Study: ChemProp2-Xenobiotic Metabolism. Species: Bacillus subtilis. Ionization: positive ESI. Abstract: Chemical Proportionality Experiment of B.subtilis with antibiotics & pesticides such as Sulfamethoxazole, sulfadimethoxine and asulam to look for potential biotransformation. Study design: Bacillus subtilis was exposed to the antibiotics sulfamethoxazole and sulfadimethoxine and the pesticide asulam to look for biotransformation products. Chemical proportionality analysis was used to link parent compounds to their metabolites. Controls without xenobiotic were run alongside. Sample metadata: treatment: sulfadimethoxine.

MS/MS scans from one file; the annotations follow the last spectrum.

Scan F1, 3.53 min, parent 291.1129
(57.0707 3) (91.0548 4)(C7H7+) (105.0703 5)(C8H9+) (120.0820 4) (125.1609 3)
(218.0967 7)(C16H12N+) (219.0806 44)(C16H11O+) (234.1243 4) (235.1276 6) (246.0916 100)(C17H12NO+)
(264.1018 82)(C17H14NO2+) (291.1143 41)(C18H15N2O2+ precursor)
Scan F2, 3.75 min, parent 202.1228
(57.0705 12)(C4H9+) (79.8715 2) (85.9265 2) (118.0654 43)(C8H8N+) (132.0816 4)(C9H10N+)
(134.8407 2) (156.9759 2) (160.1122 36)(C11H14N+) (174.1280 44)(C12H16N+) (184.1119 4)(C13H14N+)
(202.1227 100)(C13H16NO+ precursor)
Scan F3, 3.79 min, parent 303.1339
(144.0446 100)(C9H6NO+) (190.0866 15)(C11H12NO2+) (258.1481 7)

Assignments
F1 (291.1129): Ion formula probably C18H15N2O2+.
F2 (202.1228): C13H16NO+; most likely C13H15NO as [M+H]+. No structure assigned.
F3 (303.1339): C16H19N2O4+; most likely C16H18N2O4 as [M+H]+. No structure assigned.
Candidates for C16H18N2O4 [M+H]+, with the chance of each: 2-[1H-indole-6-carbonyl(oxan-4-yl)amino]acetic acid, O=C(O)CN(C(=O)c1ccc2cc[nH]c2c1)C1CCOCC1 (0.13); 2-[1H-indole-2-carbonyl(oxan-4-yl)amino]acetic acid, O=C(O)CN(C(=O)c1cc2ccccc2[nH]1)C1CCOCC1 (0.04); not listed (0.83)
